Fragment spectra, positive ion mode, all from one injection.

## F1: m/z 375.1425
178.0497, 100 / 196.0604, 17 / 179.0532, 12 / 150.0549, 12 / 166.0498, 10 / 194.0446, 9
Unknown. RT = 1.9 min

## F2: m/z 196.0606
178.0497, 100 C9H8NO3+ (loss of H2O) / 150.0549, 75 C8H8NO2+ (loss of CH2O2) / 179.0531, 13 / 196.0605, 8 precursor / 151.0584, 8 / 122.0602, 5 C7H8NO+ (loss of C2H2O3) / 177.0546, 4
Composition C9H10NO4+; not identified further. RT = 1.9 min

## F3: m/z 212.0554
166.0499, 100 C8H8NO3+ (loss of CH2O2) / 194.0447, 75 C9H8NO4+ (loss of H2O) / 110.0603, 32 C6H8NO+ / 95.0496, 18 C6H7O+ / 138.0549, 13 C7H8NO2+ (loss of C2H2O3) / 123.0442, 13 C7H7O2+ (loss of C2H3NO3) / 122.0602, 11 C7H8NO+ (loss of C2H2O4) / 167.0533, 11 / 195.0484, 10 / 151.0264, 7 / 149.0472, 5
Composition C9H10NO5+; not identified further. Likely class: Benzoxazines. RT = 1.9 min

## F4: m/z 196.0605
178.0498, 100 C9H8NO3+ (loss of H2O) / 150.0549, 75 C8H8NO2+ (loss of CH2O2) / 179.0532, 13 / 196.0605, 9 precursor / 151.0584, 8 / 122.0602, 5 C7H8NO+ (loss of C2H2O3)
Composition C9H10NO4+; not identified further. RT = 1.8 min

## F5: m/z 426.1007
185.0421, 100 C6H10NaO5+ / 426.1006, 87 precursor / 231.0477, 43 C7H12NaO7+ / 191.0555, 27 C7H11O6+ / 163.0412, 26 / 203.0556, 24 C8H11O6+ / 264.0524, 17 / 186.0478, 5 / 218.0439, 4 C9H9NNaO4+
C16H21NNaO11+; most likely C16H21NO11 as [M+Na]+. No structure assigned. Likely class: Organooxygen compounds. RT = 1.7 min.
Possible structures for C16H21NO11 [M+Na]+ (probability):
  0.46 COc1ccc2c(c1OC)OC(OC1OC(CO)C(O)C(O)C1O)C(=O)N2O
  0.05 COc1ccc2c(c1)OC(O)(C1(O)C(O)OC(CO)C(O)C1O)C(=O)N2OC
  0.04 COc1cc2c(cc1OC)N(O)C(=O)C(OC1OC(CO)C(O)C(O)C1O)O2 (in silico)
  0.04 COc1c(CO)ccc2c1OC(OC1OC(CO)C(O)C(O)C1O)C(=O)N2O
  0.41 none of these

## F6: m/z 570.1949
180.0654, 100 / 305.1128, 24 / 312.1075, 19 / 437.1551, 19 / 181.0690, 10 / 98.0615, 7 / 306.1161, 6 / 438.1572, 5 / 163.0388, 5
No annotation. RT = 1.7 min

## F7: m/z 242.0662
224.0553, 100 C10H10NO5+ (loss of H2O) / 196.0604, 93 C9H10NO4+ (loss of CH2O2) / 181.0369, 46 C8H7NO4+• / 137.0472, 43 C7H7NO2+• / 179.0576, 20 C9H9NO3+• / 153.0546, 19 C8H9O3+ (loss of C2H3NO3) / 225.0591, 15 / 125.0598, 13 C7H9O2+ / 166.0135, 13 C7H4NO4+ (loss of C3H8O2) / 197.0639, 11 / 123.0442, 11 C7H7O2+ / 136.0393, 9 C7H6NO2+ / 110.0365, 9 / 164.0340, 8 C8H6NO3+ (loss of C2H6O3)
Composition C10H12NO6+; not identified further. RT = 1.9 min

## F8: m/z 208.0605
180.0655, 100 C9H10NO3+ (loss of CO) / 178.0498, 63 C9H8NO3+ (loss of CH2O) / 208.0603, 52 precursor / 193.0370, 34 C9H7NO4+• / 137.0471, 29 C7H7NO2+• / 165.0420, 22 C8H7NO3+• / 163.0264, 17 C8H5NO3+• / 183.0525, 15 C8H9NO4+• / 181.0689, 12 / 168.0291, 11 C7H6NO4+ (loss of C3H4) / 150.0549, 9 C8H8NO2+ (loss of C2H2O2) / 179.0533, 8 / 190.0497, 7 C10H8NO3+ (loss of H2O) / 164.0341, 6 C8H6NO3+ (loss of C2H4O)
Composition C10H10NO4+; not identified further. RT = 1.9 min

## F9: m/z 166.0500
166.0499, 100 precursor / 120.0446, 73 C7H6NO+ (loss of CH2O2) / 148.0392, 61 C8H6NO2+ (loss of H2O) / 123.0442, 10 C7H7O2+ (loss of HNCO) / 84.9602, 9 / 95.0496, 9 C6H7O+ (loss of C2HNO2) / 122.0602, 7 C7H8NO+ (loss of CO2) / 149.0427, 7 / 121.0479, 6 / 110.0604, 6 C6H8NO+ (loss of C2O2) / 138.0549, 3 C7H8NO2+ (loss of CO)
Best ion formula, uncertain: C8H8NO3+. May be an in-source fragment. RT = 1.7 min

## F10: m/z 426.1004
185.0452, 100 C8H9O5+ / 231.0516, 48 C10H10NNaO4+• / 426.1013, 30 precursor / 191.0585, 29 C10H9NO3+• / 203.0561, 22 C8H11O6+ / 163.0415, 11 / 169.0501, 9 C8H9O4+ / 202.0874, 9 C12H12NO2+ / 246.0411, 8 / 186.0490, 7 / 218.0452, 6 C11H8NO4+ / 248.0562, 5 C12H10NO5+ / 409.1009, 5
C16H21NNaO11+; most likely C16H21NO11 as [M+Na]+. No structure assigned. Likely class: Organooxygen compounds. RT = 1.9 min.
Possible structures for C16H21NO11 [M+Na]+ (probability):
  0.46 COc1ccc2c(c1OC)OC(OC1OC(CO)C(O)C(O)C1O)C(=O)N2O
  0.05 COc1ccc2c(c1)OC(O)(C1(O)C(O)OC(CO)C(O)C1O)C(=O)N2OC
  0.04 COc1cc2c(cc1OC)N(O)C(=O)C(OC1OC(CO)C(O)C(O)C1O)O2 (in silico)
  0.04 COc1c(CO)ccc2c1OC(OC1OC(CO)C(O)C(O)C1O)C(=O)N2O
  0.41 none of these

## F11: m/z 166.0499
166.0499, 100 precursor / 123.0442, 10 C7H7O2+ (loss of HNCO) / 95.0496, 10 C6H7O+ (loss of C2HNO2) / 122.0602, 8 C7H8NO+ (loss of CO2) / 84.9603, 7 / 110.0603, 6 C6H8NO+ (loss of C2O2) / 138.0549, 3 C7H8NO2+ (loss of CO) / 151.0263, 2 C7H5NO3+• / 141.0564, 2 / 102.9706, 2 / 147.0439, 1 / 93.0704, 1 / 124.0490, 1 / 120.0445, 1 C7H6NO+ (loss of CH2O2)
Composition C8H8NO3+; not identified further. Likely class: Benzoxazoles. May be an in-source fragment. RT = 1.9 min

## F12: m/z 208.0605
180.0654, 100 C9H10NO3+ (loss of CO) / 178.0498, 54 C9H8NO3+ (loss of CH2O) / 208.0607, 46 precursor / 193.0369, 34 C9H7NO4+• / 137.0471, 33 C7H7NO2+• / 165.0420, 24 C8H7NO3+• / 163.0263, 19 C8H5NO3+• / 183.0525, 15 C8H9NO4+• / 168.0290, 12 C7H6NO4+ (loss of C3H4) / 181.0689, 11 / 150.0549, 7 C8H8NO2+ (loss of C2H2O2) / 179.0533, 6 / 190.0497, 6 C10H8NO3+ (loss of H2O) / 164.0339, 6 C8H6NO3+ (loss of C2H4O)
Composition C10H10NO4+; not identified further. RT = 2.0 min

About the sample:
Sample origin: Zea mays
Instrument: Q-Exactive
Run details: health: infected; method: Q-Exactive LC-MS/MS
Data set: 3D-Maize I
